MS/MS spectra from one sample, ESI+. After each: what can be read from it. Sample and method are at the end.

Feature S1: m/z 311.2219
mz 55.055 intens 11 "C4H7+"
mz 67.054 intens 13 "C5H7+"
mz 69.070 intens 6 "C5H9+"
mz 71.086 intens 8 "C5H11+"
mz 81.070 intens 16 "C6H9+"
mz 83.049 intens 10 "C5H7O+"
mz 83.085 intens 11 "C6H11+"
mz 93.070 intens 6 "C7H9+"
mz 95.085 intens 27 "C7H11+"
mz 97.101 intens 10 "C7H13+"
mz 99.080 intens 7 "C6H11O+"
mz 101.060 intens 35 "C5H9O2+"
mz 107.086 intens 6 "C8H11+"
mz 109.101 intens 21 "C8H13+"
mz 111.044 intens 46 "C6H7O2+"
mz 125.096 intens 7 "C8H13O+ loss of C10H18O3"
mz 129.054 intens 44 "C6H9O3+ loss of C12H22O"
mz 147.065 intens 23 "C6H11O4+ loss of C12H20"
mz 211.096 intens 6 "C11H15O4+ loss of C7H16"
mz 275.201 intens 13 "C18H27O2+ loss of 2 H2O"
mz 293.211 intens 100 "C18H29O3+ loss of H2O"
mz 294.214 intens 11
-> Composition C18H31O4+; not identified further. Observed at 6.2 min.

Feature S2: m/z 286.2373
mz 57.070 intens 7 "C4H9+"
mz 71.086 intens 9 "C5H11+"
mz 81.070 intens 7 "C6H9+"
mz 85.101 intens 5 "C6H13+"
mz 86.096 intens 100 "C5H12N+"
mz 95.085 intens 7 "C7H11+ loss of C9H21NO3"
mz 113.060 intens 46 "C6H9O2+ loss of C10H23NO"
mz 132.102 intens 80 "C6H14NO2+ loss of C10H18O"
mz 155.143 intens 6 "C10H19O+ loss of C6H13NO2"
mz 240.232 intens 6 "C15H30NO+ loss of CH2O2"
-> Likely formula C16H31NO3 ([M+H]+, ion C16H32NO3+). Likely class: Carboxylic acids and derivatives. Observed at 6.3 min.
Ranked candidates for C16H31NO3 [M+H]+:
Leu-C10:0, CCCCCCCCCC(=O)NC(CC(C)C)C(=O)O, p=24%
2-(decanoylamino)hexanoic acid, CCCCCCCCCC(=O)NC(CCCC)C(=O)O, p=3%
not listed, p=73%

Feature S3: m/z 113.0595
mz 68.049 intens 5
mz 69.034 intens 59 "C4H5O+ loss of C2H4O"
mz 69.070 intens 4 "C5H9+ loss of CO2"
mz 70.065 intens 2
mz 79.054 intens 5
mz 86.060 intens 3
mz 96.081 intens 5
mz 113.060 intens 100 "C6H9O2+ precursor"
-> Composition C6H9O2+; not identified further. Observed at 6.3 min.
Ranked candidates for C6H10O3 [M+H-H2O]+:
(Hydroxyethyl)methacrylate, C=C(C)C(=O)OCCO, p=39%
not listed, p=61%

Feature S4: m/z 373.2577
mz 55.055 intens 14 "C4H7+"
mz 57.070 intens 6 "C4H9+"
mz 69.070 intens 10 "C5H9+"
mz 81.070 intens 7 "C6H9+"
mz 83.049 intens 17 "C5H7O+"
mz 83.085 intens 8 "C6H11+"
mz 91.054 intens 22 "C7H7+"
mz 95.085 intens 10 "C7H11+"
mz 97.101 intens 7 "C7H13+"
mz 101.060 intens 81 "C5H9O2+"
mz 109.101 intens 8 "C8H13+"
mz 111.044 intens 100 "C6H7O2+"
mz 121.101 intens 7 "C9H13+"
mz 129.054 intens 71 "C6H9O3+"
mz 135.117 intens 11 "C10H15+"
mz 147.065 intens 32 "C6H11O4+"
mz 191.179 intens 30 "C14H23+ loss of C6H14O6"
mz 209.190 intens 39 "C14H25O+ loss of C6H12O5"
mz 226.216 intens 14
mz 227.200 intens 43 "C14H27O2+ loss of C6H10O4"
mz 282.279 intens 7
mz 337.237 intens 8 "C20H33O4+ loss of 2 H2O"
-> Likely formula C20H36O6 ([M+H]+, ion C20H37O6+). Observed at 6.3 min.

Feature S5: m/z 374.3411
mz 58.065 intens 15 "C3H8N+"
mz 91.054 intens 52 "C7H7+"
mz 92.057 intens 2
mz 95.085 intens 2 "C7H11+"
mz 101.060 intens 4
mz 111.044 intens 4
mz 129.054 intens 3
mz 147.065 intens 2
mz 239.237 intens 3 "C16H31O+ loss of C9H13N"
mz 246.199 intens 3
mz 248.195 intens 3
mz 282.279 intens 27 "C18H36NO+ loss of C7H8"
mz 283.283 intens 3
mz 374.341 intens 100 "C25H44NO+ precursor"
-> Likely formula C25H44NO ([M]+, ion C25H44NO+). Likely class: Benzene and substituted derivatives. Observed at 6.4 min.
Ranked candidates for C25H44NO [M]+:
benzyl-hexadecanoyl-dimethylazanium, CCCCCCCCCCCCCCCC(=O)[N+](C)(C)Cc1ccccc1, p=16%
CC(=O)CCCCCCCCCCCCCC[N+](C)(C)Cc1ccccc1 (in silico), p=14%
not listed, p=70%

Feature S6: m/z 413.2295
mz 57.070 intens 11 "C4H9+"
mz 58.065 intens 6
mz 67.054 intens 4 "C5H7+"
mz 69.070 intens 6 "C5H9+"
mz 71.049 intens 6 "C4H7O+"
mz 72.081 intens 67
mz 81.070 intens 8 "C6H9+"
mz 91.054 intens 45 "C7H7+"
mz 95.085 intens 8 "C7H11+"
mz 97.101 intens 5 "C7H13+"
mz 109.101 intens 6 "C8H13+"
mz 115.075 intens 100 "C6H11O2+"
mz 116.078 intens 5
mz 300.196 intens 6
mz 320.258 intens 26
mz 321.261 intens 8
-> Likely formula C18H37O8P ([M+H]+, ion C18H38O8P+). Likely class: Organic phosphoric acids and derivatives. Another ion of the same compound would help confirm this. Observed at 6.4 min.

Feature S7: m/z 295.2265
mz 57.070 intens 60 "C4H9+"
mz 69.070 intens 61 "C5H9+"
mz 71.086 intens 59 "C5H11+"
mz 81.070 intens 60 "C6H9+"
mz 83.085 intens 65 "C6H11+"
mz 93.070 intens 37 "C7H9+"
mz 95.085 intens 100 "C7H11+"
mz 97.101 intens 46 "C7H13+ loss of C11H18O3"
mz 107.085 intens 38 "C8H11+ loss of C10H20O3"
mz 109.101 intens 67 "C8H13+ loss of C10H18O3"
mz 119.086 intens 38 "C9H11+ loss of C9H20O3"
mz 121.101 intens 41 "C9H13+ loss of C9H18O3"
mz 123.117 intens 34 "C9H15+ loss of C9H16O3"
mz 133.101 intens 39 "C10H13+ loss of C8H18O3"
mz 135.117 intens 37 "C10H15+ loss of C8H16O3"
mz 137.096 intens 45 "C9H13O+ loss of C9H18O2"
mz 147.117 intens 37 "C11H15+ loss of C7H16O3"
mz 175.148 intens 44 "C13H19+ loss of C5H12O3"
mz 231.210 intens 61 "C17H27+ loss of CH2O2 + H2O"
mz 249.221 intens 51 "C17H29O+ loss of CH2O2"
mz 277.216 intens 50 "C18H29O2+ loss of H2O"
mz 295.229 intens 35 "C18H31O3+ precursor"
-> Composition C18H31O3+; not identified further. Observed at 6.5 min.

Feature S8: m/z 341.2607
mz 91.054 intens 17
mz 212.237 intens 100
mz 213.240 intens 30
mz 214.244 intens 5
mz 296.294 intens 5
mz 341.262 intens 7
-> No annotation. Observed at 6.5 min.

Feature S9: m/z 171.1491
mz 55.055 intens 3 "C4H7+ loss of C5H12N2O"
mz 69.070 intens 3 "C5H9+ loss of C4H10N2O"
mz 72.044 intens 32 "C3H6NO+ loss of C6H13N"
mz 83.085 intens 9 "C6H11+ loss of C3H8N2O"
mz 84.044 intens 19 "C4H6NO+ loss of C5H13N"
mz 89.071 intens 56 "C3H9N2O+ loss of C6H10"
mz 107.085 intens 3 "C8H11+ loss of CH8N2O"
mz 109.101 intens 3 "C8H13+ loss of CH6N2O"
mz 125.096 intens 2 "C8H13O+ loss of CH6N2"
mz 130.050 intens 32
mz 148.018 intens 2
mz 148.977 intens 4
mz 153.091 intens 3
mz 171.149 intens 100 "C9H19N2O+ precursor"
-> Likely formula C9H18N2O ([M+H]+, ion C9H19N2O+). Observed at 6.6 min.
Ranked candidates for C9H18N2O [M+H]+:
3-Cyclohexyl-1,1-dimethylurea, CN(C)C(=O)NC1CCCCC1, p=14%
not listed, p=86%

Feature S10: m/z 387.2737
mz 55.054 intens 23 "C4H7+"
mz 57.070 intens 11 "C4H9+"
mz 69.070 intens 15 "C5H9+"
mz 71.085 intens 9 "C5H11+"
mz 81.070 intens 11 "C6H9+"
mz 83.049 intens 19 "C5H7O+"
mz 83.085 intens 19 "C6H11+"
mz 95.085 intens 13 "C7H11+"
mz 97.101 intens 14 "C7H13+"
mz 101.060 intens 100 "C5H9O2+"
mz 109.101 intens 12 "C8H13+"
mz 111.044 intens 92 "C6H7O2+"
mz 121.101 intens 10 "C9H13+"
mz 125.096 intens 12 "C8H13O+"
mz 129.054 intens 79 "C6H9O3+"
mz 135.117 intens 14 "C10H15+"
mz 143.070 intens 9 "C7H11O3+"
mz 147.065 intens 64 "C6H11O4+"
mz 149.132 intens 12 "C11H17+"
mz 205.195 intens 33 "C15H25+ loss of C6H14O6"
mz 223.205 intens 46 "C15H27O+ loss of C6H12O5"
mz 241.216 intens 48 "C15H29O2+ loss of C6H10O4"
-> Likely formula C21H38O6 ([M+H]+, ion C21H39O6+). Likely class: Fatty Acyls. Observed at 6.6 min.

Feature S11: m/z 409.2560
mz 57.070 intens 4 "C4H9+"
mz 58.065 intens 4
mz 67.054 intens 2 "C5H7+"
mz 69.070 intens 2 "C5H9+"
mz 81.070 intens 3 "C6H9+"
mz 83.085 intens 2 "C6H11+"
mz 91.054 intens 15 "C7H7+"
mz 93.070 intens 2 "C7H9+"
mz 95.085 intens 5 "C7H11+"
mz 97.065 intens 2 "C6H9O+"
mz 107.085 intens 4 "C8H11+"
mz 109.101 intens 3 "C8H13+"
mz 121.101 intens 3 "C9H13+"
mz 135.117 intens 3 "C10H15+"
mz 163.112 intens 3 "C11H15O+"
mz 209.115 intens 2 "C10H18NaO3+"
mz 227.127 intens 5 "C12H19O4+ loss of C9H19NaO2"
mz 257.044 intens 2
mz 273.198 intens 2
mz 282.279 intens 3
mz 316.240 intens 2
mz 409.256 intens 100 "C21H38NaO6+ precursor"
-> Likely formula C21H38O6 ([M+Na]+, ion C21H38NaO6+). Likely class: Fatty Acyls. Another ion of the same compound would help confirm this. Observed at 6.6 min.

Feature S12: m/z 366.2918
mz 58.065 intens 12 "C3H8N+"
mz 91.054 intens 49 "C7H7+"
mz 238.253 intens 25 "C16H32N+ loss of C7H9Cl"
mz 274.229 intens 5 "C16H33ClN+ loss of C7H8"
mz 330.315 intens 67 "C23H40N+ loss of HCl"
mz 331.318 intens 12
mz 366.291 intens 100 "C23H41ClN+ precursor"
-> Likely formula C23H40ClN ([M+H]+, ion C23H41ClN+). Likely class: Benzene and substituted derivatives. Observed at 6.6 min.

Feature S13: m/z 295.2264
mz 57.070 intens 11
mz 67.054 intens 17 "C5H7+"
mz 69.070 intens 15 "C5H9+"
mz 71.085 intens 42 "C5H11+"
mz 79.054 intens 15 "C6H7+"
mz 81.070 intens 36 "C6H9+"
mz 83.085 intens 14 "C6H11+"
mz 93.070 intens 33 "C7H9+"
mz 95.085 intens 29 "C7H11+"
mz 99.080 intens 39 "C6H11O+ loss of C12H20O2"
mz 105.070 intens 10 "C8H9+ loss of C10H22O3"
mz 107.085 intens 27 "C8H11+ loss of C10H20O3"
mz 109.101 intens 15 "C8H13+ loss of C10H18O3"
mz 119.085 intens 11 "C9H11+ loss of C9H20O3"
mz 121.101 intens 29 "C9H13+ loss of C9H18O3"
mz 133.101 intens 10 "C10H13+ loss of C8H18O3"
mz 135.117 intens 41 "C10H15+ loss of C8H16O3"
mz 149.132 intens 14 "C11H17+ loss of C7H14O3"
mz 151.112 intens 15 "C10H15O+ loss of C8H16O2"
mz 161.132 intens 14 "C12H17+ loss of C6H14O3"
mz 179.143 intens 100 "C12H19O+ loss of C6H12O2"
mz 277.216 intens 53 "C18H29O2+ loss of H2O"
-> C18H30O3, seen as [M+H]+: FA 18:3;O. Belongs to fatty acid. Observed at 6.7 min.

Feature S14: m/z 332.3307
mz 57.070 intens 3 "C4H9+"
mz 58.065 intens 12 "C3H8N+"
mz 71.085 intens 3 "C5H11+"
mz 91.054 intens 27 "C7H7+"
mz 119.085 intens 76 "C9H11+"
mz 120.089 intens 4
mz 136.112 intens 21 "C9H14N+ loss of C14H28"
mz 212.237 intens 15 "C14H30N+ loss of C9H12"
mz 240.268 intens 5 "C16H34N+ loss of C7H8"
mz 332.331 intens 100 "C23H42N+ precursor"
-> Composition C23H42N+; not identified further. Likely class: Benzene and substituted derivatives. Observed at 6.7 min.

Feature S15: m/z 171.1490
mz 55.055 intens 4 "C4H7+ loss of C5H12N2O"
mz 69.070 intens 3 "C5H9+ loss of C4H10N2O"
mz 72.044 intens 33 "C3H6NO+ loss of C6H13N"
mz 83.085 intens 11 "C6H11+ loss of C3H8N2O"
mz 84.044 intens 20 "C4H6NO+ loss of C5H13N"
mz 89.071 intens 62 "C3H9N2O+ loss of C6H10"
mz 107.085 intens 3 "C8H11+ loss of CH8N2O"
mz 109.101 intens 3 "C8H13+ loss of CH6N2O"
mz 130.050 intens 32
mz 148.018 intens 3
mz 148.977 intens 4
mz 153.091 intens 3
mz 171.149 intens 100 "C9H19N2O+ precursor"
-> Likely formula C9H18N2O ([M+H]+, ion C9H19N2O+). Observed at 6.8 min.
Ranked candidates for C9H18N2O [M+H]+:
3-Cyclohexyl-1,1-dimethylurea, CN(C)C(=O)NC1CCCCC1, p=14%
not listed, p=86%

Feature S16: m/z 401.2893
mz 55.054 intens 21 "C4H7+"
mz 57.070 intens 15 "C4H9+"
mz 69.070 intens 11 "C5H9+"
mz 71.085 intens 12 "C5H11+"
mz 81.070 intens 12 "C6H9+"
mz 83.049 intens 22 "C5H7O+"
mz 83.085 intens 19 "C6H11+"
mz 91.054 intens 26 "C7H7+"
mz 95.085 intens 12 "C7H11+"
mz 97.101 intens 13 "C7H13+"
mz 101.060 intens 100 "C5H9O2+"
mz 111.044 intens 94 "C6H7O2+"
mz 121.101 intens 10 "C9H13+"
mz 129.054 intens 81 "C6H9O3+"
mz 135.117 intens 13 "C10H15+"
mz 147.065 intens 55 "C6H11O4+"
mz 149.132 intens 12 "C11H17+"
mz 187.024 intens 15
mz 219.210 intens 29 "C16H27+ loss of C6H14O6"
mz 237.221 intens 41 "C16H29O+ loss of C6H12O5"
mz 255.232 intens 37 "C16H31O2+ loss of C6H10O4"
mz 283.263 intens 13 "C18H35O2+ loss of C4H6O4"
-> Likely formula C22H40O6 ([M+H]+, ion C22H41O6+). Likely class: Fatty Acyls. Observed at 6.9 min.

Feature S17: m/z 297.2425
mz 57.070 intens 33 "C4H9+"
mz 67.054 intens 50 "C5H7+"
mz 69.070 intens 23 "C5H9+"
mz 71.085 intens 16 "C5H11+"
mz 81.070 intens 87 "C6H9+"
mz 83.085 intens 22 "C6H11+"
mz 93.070 intens 12 "C7H9+"
mz 95.085 intens 100 "C7H11+"
mz 97.101 intens 18 "C7H13+"
mz 107.085 intens 16 "C8H11+ loss of C10H22O3"
mz 109.101 intens 72 "C8H13+ loss of C10H20O3"
mz 121.101 intens 25 "C9H13+ loss of C9H20O3"
mz 123.117 intens 35 "C9H15+ loss of C9H18O3"
mz 125.096 intens 21 "C8H13O+ loss of C10H20O2"
mz 135.116 intens 20 "C10H15+ loss of C8H18O3"
mz 137.132 intens 14 "C10H17+ loss of C8H16O3"
mz 149.132 intens 12 "C11H17+ loss of C7H16O3"
mz 169.122 intens 63 "C10H17O2+ loss of C8H16O"
mz 256.263 intens 15
mz 261.221 intens 13 "C18H29O+ loss of 2 H2O"
mz 270.279 intens 45
mz 279.231 intens 96 "C18H31O2+ loss of H2O"
-> Composition C18H33O3+; not identified further. Observed at 7.0 min.

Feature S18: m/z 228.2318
mz 55.055 intens 2 "C4H7+ loss of C10H23NO"
mz 57.070 intens 6 "C4H9+ loss of C10H21NO"
mz 67.054 intens 3 "C5H7+ loss of C9H23NO"
mz 69.070 intens 2 "C5H9+ loss of C9H21NO"
mz 71.085 intens 4 "C5H11+ loss of C9H19NO"
mz 74.060 intens 2 "C3H8NO+ loss of C11H22"
mz 81.070 intens 4 "C6H9+ loss of C8H21NO"
mz 83.085 intens 5 "C6H11+ loss of C8H19NO"
mz 85.101 intens 2 "C6H13+ loss of C8H17NO"
mz 88.076 intens 9 "C4H10NO+ loss of C10H20"
mz 95.085 intens 10 "C7H11+ loss of C7H19NO"
mz 97.101 intens 4 "C7H13+ loss of C7H17NO"
mz 102.091 intens 5 "C5H12NO+ loss of C9H18"
mz 109.101 intens 7 "C8H13+ loss of C6H17NO"
mz 116.107 intens 2 "C6H14NO+ loss of C8H16"
mz 119.085 intens 2
mz 133.101 intens 2
mz 163.964 intens 3
mz 175.148 intens 6
mz 186.981 intens 2
mz 193.158 intens 3
mz 228.232 intens 100 "C14H30NO+ precursor"
-> Likely formula C14H29NO ([M+H]+, ion C14H30NO+). Observed at 7.0 min.
Ranked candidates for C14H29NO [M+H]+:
Tetradecanamide, CCCCCCCCCCCCCC(N)=O, p=16%
NN-Dimethyllauramide, CCCCCCCCCCCC(=O)N(C)C, p=4%
not listed, p=80%

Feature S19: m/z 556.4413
mz 57.070 intens 37 "C4H9+"
mz 59.049 intens 14 "C3H7O+"
mz 71.086 intens 33 "C5H11+"
mz 73.065 intens 7 "C4H9O+"
mz 83.085 intens 7 "C6H11+"
mz 85.101 intens 27 "C6H13+"
mz 87.044 intens 8 "C4H7O2+"
mz 89.060 intens 100 "C4H9O2+"
mz 93.070 intens 6 "C7H9+"
mz 95.085 intens 6 "C7H11+"
mz 97.101 intens 9 "C7H13+"
mz 99.117 intens 6 "C7H15+"
mz 117.091 intens 8 "C6H13O2+"
mz 125.096 intens 8 "C8H13O+"
mz 130.086 intens 6
mz 133.086 intens 65 "C6H13O3+"
mz 177.112 intens 24 "C8H17O4+"
mz 257.247 intens 6 "C16H33O2+"
mz 301.273 intens 5 "C18H37O3+"
mz 371.228 intens 8 "C16H35O9+ loss of C12H27N"
mz 539.415 intens 18 "C28H59O9+ loss of NH3"
mz 556.442 intens 6 "C28H62NO9+ precursor"
-> Composition C28H62NO9+; not identified further. Likely class: Organooxygen compounds. Observed at 7.0 min.

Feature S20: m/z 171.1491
mz 55.054 intens 3 "C4H7+ loss of C5H12N2O"
mz 72.044 intens 33 "C3H6NO+ loss of C6H13N"
mz 83.085 intens 8 "C6H11+ loss of C3H8N2O"
mz 84.044 intens 22 "C4H6NO+ loss of C5H13N"
mz 89.071 intens 61 "C3H9N2O+ loss of C6H10"
mz 107.085 intens 3 "C8H11+ loss of CH8N2O"
mz 130.050 intens 34
mz 148.977 intens 3
mz 153.091 intens 3
mz 171.149 intens 100 "C9H19N2O+ precursor"
-> Likely formula C9H18N2O ([M+H]+, ion C9H19N2O+). Observed at 7.1 min.
Ranked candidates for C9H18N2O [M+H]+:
3-Cyclohexyl-1,1-dimethylurea, CN(C)C(=O)NC1CCCCC1, p=14%
not listed, p=86%

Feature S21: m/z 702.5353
mz 57.070 intens 40 "C4H9+"
mz 69.070 intens 6 "C5H9+"
mz 71.086 intens 45 "C5H11+"
mz 73.065 intens 7 "C4H9O+"
mz 83.085 intens 5 "C6H11+"
mz 85.101 intens 32 "C6H13+"
mz 87.044 intens 13 "C4H7O2+"
mz 89.060 intens 100 "C4H9O2+"
mz 97.101 intens 6 "C7H13+"
mz 99.117 intens 5 "C7H15+"
mz 111.117 intens 5 "C8H15+"
mz 113.132 intens 4 "C8H17+"
mz 117.091 intens 9 "C6H13O2+"
mz 130.086 intens 7
mz 131.070 intens 4 "C6H11O3+"
mz 133.086 intens 66 "C6H13O3+"
mz 177.112 intens 25 "C8H17O4+"
mz 221.138 intens 6 "C10H21O5+"
mz 685.508 intens 7 "C35H73O12+ loss of NH3"
mz 702.533 intens 8 "C35H76NO12+ precursor"
-> Likely formula C35H72O12 ([M+NH4]+, ion C35H76NO12+). Likely class: Organooxygen compounds. Observed at 7.1 min.
Ranked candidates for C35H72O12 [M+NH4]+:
CCCCCCCCCCCCCOCCOCCOCCOCCOCCOCCOCCOCCOCCOCCOCCO, p=30%
CC(C)CCCCCCCCCCOCCOCCOCCOCCOCCOCCOCCOCCOCCOCCOCCO, p=8%
not listed, p=62%

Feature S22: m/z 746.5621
mz 57.070 intens 41 "C4H9+"
mz 69.070 intens 6 "C5H9+"
mz 71.086 intens 43 "C5H11+"
mz 73.065 intens 8 "C4H9O+"
mz 83.085 intens 5 "C6H11+"
mz 85.101 intens 31 "C6H13+"
mz 87.044 intens 14 "C4H7O2+"
mz 89.060 intens 100 "C4H9O2+"
mz 97.101 intens 6 "C7H13+"
mz 99.117 intens 5 "C7H15+"
mz 117.091 intens 11 "C6H13O2+"
mz 125.096 intens 6 "C8H13O+"
mz 130.086 intens 6
mz 131.070 intens 5 "C6H11O3+"
mz 133.086 intens 67 "C6H13O3+"
mz 177.112 intens 25 "C8H17O4+"
mz 189.112 intens 4 "C9H17O4+"
mz 221.138 intens 5 "C10H21O5+"
mz 227.127 intens 7 "C12H19O4+"
mz 315.289 intens 5 "C19H39O3+"
mz 729.537 intens 4 "C37H77O13+ loss of NH3"
mz 746.562 intens 6 "C37H80NO13+ precursor"
-> Likely formula C37H76O13 ([M+NH4]+, ion C37H80NO13+). Likely class: Organooxygen compounds. Observed at 7.2 min.
Ranked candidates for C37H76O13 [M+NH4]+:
CCCCCCCCCCCCCOCCOCCOCCOCCOCCOCCOCCOCCOCCOCCOCCOCCO, p=30%
CC(C)CCCCCCCCCCOCCOCCOCCOCCOCCOCCOCCOCCOCCOCCOCCOCCO, p=6%
not listed, p=64%

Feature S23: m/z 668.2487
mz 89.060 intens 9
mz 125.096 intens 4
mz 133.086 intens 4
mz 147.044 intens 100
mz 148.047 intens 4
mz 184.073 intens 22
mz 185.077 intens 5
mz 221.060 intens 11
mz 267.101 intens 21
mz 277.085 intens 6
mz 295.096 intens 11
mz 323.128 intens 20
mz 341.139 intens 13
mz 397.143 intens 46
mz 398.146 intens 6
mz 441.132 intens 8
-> Unknown. Observed at 7.2 min.

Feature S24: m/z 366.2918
mz 91.054 intens 14 "C7H7+"
mz 240.268 intens 100 "C16H34N+ loss of C7H7Cl"
mz 241.271 intens 10
mz 366.292 intens 19 "C23H41ClN+ precursor"
-> Composition C23H41ClN+; not identified further. Likely class: Benzene and substituted derivatives. Observed at 7.2 min.
Ranked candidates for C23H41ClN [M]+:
CCCCCCCCCCCCCC[N+](C)(CCl)Cc1ccccc1 (in silico), p=14%
CCCCCCCCCCCCCC[N+](C)(C)C(Cl)c1ccccc1 (in silico), p=4%
not listed, p=82%

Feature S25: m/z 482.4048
mz 57.070 intens 52 "C4H9+"
mz 59.049 intens 6 "C3H7O+"
mz 69.070 intens 9 "C5H9+"
mz 71.086 intens 52 "C5H11+"
mz 81.070 intens 8 "C6H9+"
mz 83.085 intens 8 "C6H11+"
mz 85.101 intens 37 "C6H13+"
mz 87.044 intens 6 "C4H7O2+"
mz 89.060 intens 100
mz 95.085 intens 11 "C7H11+"
mz 97.101 intens 11 "C7H13+"
mz 99.117 intens 6 "C7H15+"
mz 109.101 intens 6 "C8H13+"
mz 111.117 intens 5 "C8H15+"
mz 125.096 intens 6 "C8H13O+"
mz 130.086 intens 6
mz 133.086 intens 64
mz 177.112 intens 23
mz 189.112 intens 5 "C9H17O4+"
mz 283.175 intens 28 "C12H27O7+ loss of C13H29N"
mz 465.379 intens 34 "C25H53O7+ loss of NH3"
mz 466.382 intens 6
-> Likely formula C25H52O7 ([M+NH4]+, ion C25H56NO7+). Likely class: Organooxygen compounds. Observed at 7.2 min.
Ranked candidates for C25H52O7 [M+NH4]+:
CCCCCCCCCCCCCOCCOCCOCCOCCOCCOCCO, p=30%
CC(C)CCCCCCCCCCOCCOCCOCCOCCOCCOCCO, p=11%
not listed, p=59%

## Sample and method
Source given for the study: built environment
Instrument: Q Exactive
Sample: setting: research building; method: C18 positive ESI Q Exactive Plus; extract: 50% ethanol; surface location: door_handle_lab; material: metal surface swab
Study: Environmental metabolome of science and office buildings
